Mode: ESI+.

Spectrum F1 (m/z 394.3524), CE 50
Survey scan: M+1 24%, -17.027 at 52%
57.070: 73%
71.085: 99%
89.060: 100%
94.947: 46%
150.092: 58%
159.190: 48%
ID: Composition C21H48NO5+; not identified further. This ion alone may not settle the call. Estimated probability 0.96. RT 0.8 min.
Fragment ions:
  57.070 = C4H9+
  71.085 = C5H11+

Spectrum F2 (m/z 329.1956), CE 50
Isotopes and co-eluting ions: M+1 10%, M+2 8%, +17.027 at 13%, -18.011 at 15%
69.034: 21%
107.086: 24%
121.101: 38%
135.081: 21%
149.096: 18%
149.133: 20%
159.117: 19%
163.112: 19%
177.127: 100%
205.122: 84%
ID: C17H29O6+; most likely C17H28O6 as [M+H]+. No structure assigned. Estimated probability 0.94. RT 0.8 min.
Fragment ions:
  69.034 = C4H5O+
  107.086 = C8H11+
  121.101 = C9H13+
  135.081 = C9H11O+
  149.096 = C10H13O+
  149.133 = C11H17+
  159.117 = C12H15+
  163.112 = C11H15O+
  177.127 = C12H17O+

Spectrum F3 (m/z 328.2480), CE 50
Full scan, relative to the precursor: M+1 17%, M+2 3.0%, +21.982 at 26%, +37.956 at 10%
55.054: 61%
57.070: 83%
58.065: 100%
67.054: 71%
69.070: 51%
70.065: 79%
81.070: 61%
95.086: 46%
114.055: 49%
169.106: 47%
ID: Composition C18H34NO4+; not identified further. Estimated probability 1.00. RT 0.8 min.
Fragment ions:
  55.054 = C4H7+
  57.070 = C4H9+
  58.065 = C3H8N+
  67.054 = C5H7+
  69.070 = C5H9+
  70.065 = C4H8N+
  81.070 = C6H9+
  95.086 = C7H11+
  114.055 = C5H8NO2+
Ranked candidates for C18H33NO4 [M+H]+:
  10-nitrooleic acid, CCCCCCCCC(=CCCCCCCCC(=O)O)[N+](=O)[O-]: 0.28
  9-nitrooctadecenoic acid, CCCCCCCCC=C(CCCCCCCC(=O)O)[N+](=O)[O-]: 0.07
  something else: 0.65

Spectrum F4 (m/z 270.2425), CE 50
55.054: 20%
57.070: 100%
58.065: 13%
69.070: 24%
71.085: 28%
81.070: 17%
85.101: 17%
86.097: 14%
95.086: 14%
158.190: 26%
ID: Composition C16H32NO2+; not identified further. Estimated probability 0.98. RT 0.8 min.
Fragment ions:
  55.054 = C4H7+
  57.070 = C4H9+
  58.065 = C3H8N+
  69.070 = C5H9+
  71.085 = C5H11+
  81.070 = C6H9+
  85.101 = C6H13+
  86.097 = C5H12N+
  95.086 = C7H11+
  158.190 = C10H24N+

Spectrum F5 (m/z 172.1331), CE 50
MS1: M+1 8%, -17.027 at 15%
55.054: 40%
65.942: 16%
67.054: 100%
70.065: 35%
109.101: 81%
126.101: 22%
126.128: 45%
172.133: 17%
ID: Composition C9H18NO2+; not identified further. Estimated probability 1.00. RT 0.8 min.
Fragment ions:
  55.054 = C4H7+
  67.054 = C5H7+
  70.065 = C4H8N+
  109.101 = C8H13+
  126.128 = C8H16N+
  172.133 = C9H18NO2+ (precursor)

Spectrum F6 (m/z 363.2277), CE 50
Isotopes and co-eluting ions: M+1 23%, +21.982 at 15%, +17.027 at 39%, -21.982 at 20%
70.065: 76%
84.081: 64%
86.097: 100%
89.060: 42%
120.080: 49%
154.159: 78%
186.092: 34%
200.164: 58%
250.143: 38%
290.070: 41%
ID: Tentative composition C20H31N2O4+. Estimated probability 0.69. RT 0.8 min.
Fragment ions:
  70.065 = C4H8N+
  84.081 = C5H10N+
  86.097 = C5H12N+
  120.080 = C8H10N+
  154.159 = C10H20N+
  200.164 = C11H22NO2+

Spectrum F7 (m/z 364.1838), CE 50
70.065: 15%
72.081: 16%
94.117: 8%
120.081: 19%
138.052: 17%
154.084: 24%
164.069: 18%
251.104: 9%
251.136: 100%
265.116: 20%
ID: C16H27N3NaO5+; most likely C16H27N3O5 as [M+Na]+. No structure assigned. Estimated probability 0.91. RT 1.0 min.
Fragment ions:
  70.065 = C4H8N+
  72.081 = C4H10N+
  120.081 = C8H10N+
  138.052 = C5H9NNaO2+
  154.084 = C6H13NNaO2+
  164.069 = C7H11NNaO2+
  251.136 = C11H20N2NaO3+
  265.116 = C11H18N2NaO4+

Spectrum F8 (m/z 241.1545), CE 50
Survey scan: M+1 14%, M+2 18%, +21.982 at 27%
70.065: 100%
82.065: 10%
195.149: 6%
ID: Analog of H-Pro-Val-OH (CC(C)C(NC(=O)C1CCCN1)C(=O)O); mass difference +26.0157, +C2H2. So [M+H]+ of C12H20N2O3. The formula is firmer than the structure. RT 1.0 min.
Fragment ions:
  70.065 = C4H8N+
  195.149 = C11H19N2O+

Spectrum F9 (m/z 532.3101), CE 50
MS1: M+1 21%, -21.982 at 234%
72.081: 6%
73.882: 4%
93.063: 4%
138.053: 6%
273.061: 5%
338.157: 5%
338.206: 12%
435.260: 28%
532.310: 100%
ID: C25H43N5NaO6+; most likely C25H43N5O6 as [M+Na]+. No structure assigned. Likely class: Polypeptides. Estimated probability 0.92. RT 1.1 min.
Fragment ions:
  72.081 = C4H10N+
  138.053 = C5H9NNaO2+
  273.061 = C12H12NNaO5+•
  338.157 = C15H25NNaO6+
  338.206 = C15H29N3NaO4+
  435.260 = C22H35N4O5+
  532.310 = C25H43N5NaO6+ (precursor)
Ranked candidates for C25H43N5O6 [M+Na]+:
  CC(C)C(N)C(=O)NC(C(=O)NC(C(=O)N1CCCC1C(=O)N1CCCC1C(=O)O)C(C)C)C(C)C: 0.12
  CCC(C)C(NC(=O)C(C)N)C(=O)NC(CC(C)C)C(=O)N1CCCC1C(=O)N1CCCC1C(=O)O: 0.06
  CC(C)CC(N)C(=O)NC(C)C(=O)NC(CC(C)C)C(=O)N1CCCC1C(=O)N1CCCC1C(=O)O: 0.04
  something else: 0.78

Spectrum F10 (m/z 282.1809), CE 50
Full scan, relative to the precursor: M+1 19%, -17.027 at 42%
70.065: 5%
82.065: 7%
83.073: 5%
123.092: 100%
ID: C14H24N3O3+; most likely C14H23N3O3 as [M+H]+. No structure assigned. Estimated probability 0.86. RT 1.5 min.
Fragment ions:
  70.065 = C4H8N+
  82.065 = C5H8N+
  123.092 = C7H11N2+

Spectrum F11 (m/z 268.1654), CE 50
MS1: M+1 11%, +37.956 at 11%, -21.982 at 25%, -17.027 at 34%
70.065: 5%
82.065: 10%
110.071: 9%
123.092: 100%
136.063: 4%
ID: C13H22N3O3+; most likely C13H21N3O3 as [M+H]+. No structure assigned. Estimated probability 0.98. RT 1.5 min.
Fragment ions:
  70.065 = C4H8N+
  82.065 = C5H8N+
  110.071 = C5H8N3+
  123.092 = C7H11N2+

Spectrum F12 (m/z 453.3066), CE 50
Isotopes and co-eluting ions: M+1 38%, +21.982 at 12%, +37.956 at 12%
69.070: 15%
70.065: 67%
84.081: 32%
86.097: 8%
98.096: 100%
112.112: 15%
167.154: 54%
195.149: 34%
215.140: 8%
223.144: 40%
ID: Tentative composition C23H41N4O5+. Estimated probability 0.69. RT 1.6 min.
Fragment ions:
  69.070 = C5H9+
  70.065 = C4H8N+
  84.081 = C5H10N+
  86.097 = C5H12N+
  98.096 = C6H12N+
  112.112 = C7H14N+
  167.154 = C10H19N2+
  195.149 = C11H19N2O+
  223.144 = C12H19N2O2+

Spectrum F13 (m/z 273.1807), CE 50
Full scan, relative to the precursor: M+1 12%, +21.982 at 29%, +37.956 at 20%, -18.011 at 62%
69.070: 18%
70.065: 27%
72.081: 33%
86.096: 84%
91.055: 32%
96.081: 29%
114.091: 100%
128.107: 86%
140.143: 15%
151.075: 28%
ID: C13H25N2O4+; most likely C13H24N2O4 as [M+H]+. No structure assigned. Estimated probability 0.96. RT 1.6 min.
Fragment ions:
  69.070 = C5H9+
  70.065 = C4H8N+
  72.081 = C4H10N+
  86.096 = C5H12N+
  91.055 = C7H7+
  96.081 = C6H10N+
  114.091 = C6H12NO+
  128.107 = C7H14NO+
  140.143 = C9H18N+

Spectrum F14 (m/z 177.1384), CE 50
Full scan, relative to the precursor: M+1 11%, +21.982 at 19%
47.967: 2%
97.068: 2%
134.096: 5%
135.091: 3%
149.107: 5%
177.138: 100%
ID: Composition C11H17N2+; not identified further. Estimated probability 0.99. RT 1.6 min.
Fragment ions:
  134.096 = C9H12N+
  135.091 = C8H11N2+
  149.107 = C9H13N2+
  177.138 = C11H17N2+ (precursor)
Ranked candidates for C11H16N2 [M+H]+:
  1-(3-Methylphenyl)piperazine, Cc1cccc(N2CCNCC2)c1: 0.17
  1-(4-methylphenyl)piperazine, Cc1ccc(N2CCNCC2)cc1: 0.03
  something else: 0.80

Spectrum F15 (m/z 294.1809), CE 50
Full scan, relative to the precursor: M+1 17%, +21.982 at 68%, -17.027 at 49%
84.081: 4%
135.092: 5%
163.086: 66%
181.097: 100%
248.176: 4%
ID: C15H24N3O3+; most likely C15H23N3O3 as [M+H]+. No structure assigned. Estimated probability 0.71. RT 1.6 min.
Fragment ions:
  84.081 = C5H10N+
  135.092 = C8H11N2+
  163.086 = C9H11N2O+
  181.097 = C9H13N2O2+
  248.176 = C14H22N3O+

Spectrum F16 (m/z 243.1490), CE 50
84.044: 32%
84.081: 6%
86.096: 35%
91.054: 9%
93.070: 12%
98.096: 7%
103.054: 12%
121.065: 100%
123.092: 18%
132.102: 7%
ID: Composition C15H19N2O+; not identified further. Estimated probability 0.99. RT 1.6 min.
Fragment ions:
  84.044 = C4H6NO+
  84.081 = C5H10N+
  86.096 = C5H12N+
  91.054 = C7H7+
  93.070 = C7H9+
  98.096 = C6H12N+
  103.054 = C8H7+
  121.065 = C8H9O+
  123.092 = C7H11N2+

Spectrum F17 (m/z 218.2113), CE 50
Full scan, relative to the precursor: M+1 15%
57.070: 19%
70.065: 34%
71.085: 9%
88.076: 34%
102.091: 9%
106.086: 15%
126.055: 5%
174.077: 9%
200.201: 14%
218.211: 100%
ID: Composition C12H28NO2+; not identified further. Estimated probability 1.00. RT 1.7 min.
Fragment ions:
  57.070 = C4H9+
  70.065 = C4H8N+
  71.085 = C5H11+
  88.076 = C4H10NO+
  102.091 = C5H12NO+
  106.086 = C4H12NO2+
  200.201 = C12H26NO+
  218.211 = C12H28NO2+ (precursor)

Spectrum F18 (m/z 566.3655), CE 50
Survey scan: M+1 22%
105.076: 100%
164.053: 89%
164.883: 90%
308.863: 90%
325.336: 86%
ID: No confident match or formula. RT 2.8 min.

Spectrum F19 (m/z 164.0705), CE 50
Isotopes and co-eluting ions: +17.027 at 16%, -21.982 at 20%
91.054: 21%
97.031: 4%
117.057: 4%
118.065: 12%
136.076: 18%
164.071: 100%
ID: Composition C9H10NO2+; not identified further. Estimated probability 1.00. RT 2.9 min.
Fragment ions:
  91.054 = C7H7+
  117.057 = C8H7N+•
  118.065 = C8H8N+
  136.076 = C8H10NO+
  164.071 = C9H10NO2+ (precursor)

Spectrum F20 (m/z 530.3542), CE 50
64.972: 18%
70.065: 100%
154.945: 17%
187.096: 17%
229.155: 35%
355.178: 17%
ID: No confident match or formula. RT 4.4 min.

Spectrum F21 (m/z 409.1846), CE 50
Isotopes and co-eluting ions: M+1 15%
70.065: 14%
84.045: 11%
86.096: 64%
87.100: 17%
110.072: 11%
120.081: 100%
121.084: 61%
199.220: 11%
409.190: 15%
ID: C17H30KN4O5+; most likely C17H30N4O5 as [M+K]+. No structure assigned. This ion alone may not settle the call. Estimated probability 0.91. RT 5.0 min.
Fragment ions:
  70.065 = C4H8N+
  84.045 = C4H6NO+
  86.096 = C5H12N+
  110.072 = C5H8N3+
  120.081 = C8H10N+

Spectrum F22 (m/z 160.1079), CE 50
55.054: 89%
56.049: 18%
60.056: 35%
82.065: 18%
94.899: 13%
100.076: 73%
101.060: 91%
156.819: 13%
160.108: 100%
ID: C6H14N3O2+; most likely C6H13N3O2 as [M+H]+. No structure assigned. Estimated probability 0.98. RT 5.1 min.
Fragment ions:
  55.054 = C4H7+
  56.049 = C3H6N+
  82.065 = C5H8N+
  100.076 = C5H10NO+
  101.060 = C5H9O2+
  160.108 = C6H14N3O2+ (precursor)
Ranked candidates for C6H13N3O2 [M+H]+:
  delta-guanidinovaleric acid, N=C(N)NCCCCC(=O)O: 0.31
  something else: 0.69

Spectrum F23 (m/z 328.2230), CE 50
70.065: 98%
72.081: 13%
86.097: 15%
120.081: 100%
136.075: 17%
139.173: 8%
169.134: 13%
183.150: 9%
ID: C16H30N3O4+; most likely C16H29N3O4 as [M+H]+. No structure assigned. Estimated probability 0.94. RT 5.2 min.
Fragment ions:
  70.065 = C4H8N+
  72.081 = C4H10N+
  86.097 = C5H12N+
  120.081 = C8H10N+
  136.075 = C8H10NO+
  169.134 = C9H17N2O+
  183.150 = C10H19N2O+

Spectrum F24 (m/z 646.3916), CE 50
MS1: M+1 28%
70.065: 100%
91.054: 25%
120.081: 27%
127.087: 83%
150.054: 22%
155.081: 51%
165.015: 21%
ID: Composition C32H52N7O7+; not identified further. Estimated probability 0.90. RT 5.2 min.
Fragment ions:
  70.065 = C4H8N+
  91.054 = C7H7+
  120.081 = C8H10N+
  127.087 = C6H11N2O+
  150.054 = C8H8NO2+
  155.081 = C7H11N2O2+

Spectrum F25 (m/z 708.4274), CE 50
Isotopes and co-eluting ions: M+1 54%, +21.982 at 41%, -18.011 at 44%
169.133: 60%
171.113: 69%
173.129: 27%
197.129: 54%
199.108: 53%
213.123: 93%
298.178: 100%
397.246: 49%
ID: C34H58N7O9+; most likely C34H57N7O9 as [M+H]+. No structure assigned. Likely class: Polypeptides. Estimated probability 0.93. RT 5.3 min.
Fragment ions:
  169.133 = C9H17N2O+
  171.113 = C8H15N2O2+
  173.129 = C8H17N2O2+
  197.129 = C10H17N2O2+
  199.108 = C9H15N2O3+
  213.123 = C10H17N2O3+
  298.178 = C15H20N7+
Ranked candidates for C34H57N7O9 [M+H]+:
  CC(C)C(NC(=O)C(NC(=O)C1CCCN1C(=O)C(N)C(C)O)C(C)C)C(=O)NC(C(=O)N1CCCC1C(=O)N1CCCC1C(=O)O)C(C)C: 0.45
  something else: 0.55

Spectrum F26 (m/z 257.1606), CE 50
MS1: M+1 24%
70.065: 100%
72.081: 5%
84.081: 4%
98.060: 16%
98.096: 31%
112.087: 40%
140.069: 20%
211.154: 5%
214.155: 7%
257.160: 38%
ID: C11H21N4O3+; most likely C11H20N4O3 as [M+H]+. No structure assigned. Estimated probability 0.82. RT 5.5 min.
Fragment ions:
  70.065 = C4H8N+
  72.081 = C4H10N+
  84.081 = C5H10N+
  98.060 = C5H8NO+
  98.096 = C6H12N+
  112.087 = C5H10N3+
  140.069 = C5H8N4O+•
  214.155 = C10H20N3O2+
  257.160 = C11H21N4O3+ (precursor)

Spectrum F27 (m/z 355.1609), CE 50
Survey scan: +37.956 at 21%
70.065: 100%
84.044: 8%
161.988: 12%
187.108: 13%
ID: C15H23N4O6+; most likely C15H22N4O6 as [M+H]+. No structure assigned. Estimated probability 0.94. RT 6.1 min.
Fragment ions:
  70.065 = C4H8N+
  84.044 = C4H6NO+
  187.108 = C8H15N2O3+
Ranked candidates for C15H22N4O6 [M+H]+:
  CC(NC(=O)C1CCCN1C(=O)CNC(=O)C1CCC(=O)N1)C(=O)O (in silico): 0.21
  something else: 0.79

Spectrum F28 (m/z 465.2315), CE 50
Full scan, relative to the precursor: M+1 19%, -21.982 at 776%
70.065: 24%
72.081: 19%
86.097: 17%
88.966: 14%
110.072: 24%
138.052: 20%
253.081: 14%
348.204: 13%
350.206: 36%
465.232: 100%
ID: C20H34N4NaO7+; most likely C20H34N4O7 as [M+Na]+. No structure assigned. This ion alone may not settle the call. Estimated probability 0.92. RT 6.3 min.
Fragment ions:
  70.065 = C4H8N+
  72.081 = C4H10N+
  86.097 = C5H12N+
  110.072 = C5H8N3+
  138.052 = C5H9NNaO2+
  253.081 = C11H13N2O5+
  348.204 = C19H28N2O4+•
  465.232 = C20H34N4NaO7+ (precursor)

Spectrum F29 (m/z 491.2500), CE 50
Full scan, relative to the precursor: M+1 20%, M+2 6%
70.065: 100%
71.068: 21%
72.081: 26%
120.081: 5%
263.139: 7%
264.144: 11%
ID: Composition C24H35N4O7+; not identified further. Estimated probability 1.00. RT 6.4 min.
Fragment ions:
  70.065 = C4H8N+
  72.081 = C4H10N+
  120.081 = C8H10N+
  263.139 = C14H19N2O3+
  264.144 = C11H22NO6+

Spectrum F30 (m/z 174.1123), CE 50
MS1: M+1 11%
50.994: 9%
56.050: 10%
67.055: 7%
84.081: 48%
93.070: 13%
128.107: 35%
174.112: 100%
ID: C8H16NO3+; most likely C8H15NO3 as [M+H]+. No structure assigned. Estimated probability 0.96. RT 6.5 min.
Fragment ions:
  56.050 = C3H6N+
  67.055 = C5H7+
  84.081 = C5H10N+
  93.070 = C7H9+
  128.107 = C7H14NO+
  174.112 = C8H16NO3+ (precursor)
Ranked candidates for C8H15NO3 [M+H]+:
  2-amino-8-oxooctanoic acid, NC(CCCCCC=O)C(=O)O: 0.07
  O=C(O)C(O)CC1CCCCN1 (in silico): 0.05
  something else: 0.88

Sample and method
Species: Escherichia coli
Instrument: Thermo Orbitrap Exploris 240
Time: 4 h
Strain: clinical isolate
Dose: 4x MIC
Material: culture supernatant
Study: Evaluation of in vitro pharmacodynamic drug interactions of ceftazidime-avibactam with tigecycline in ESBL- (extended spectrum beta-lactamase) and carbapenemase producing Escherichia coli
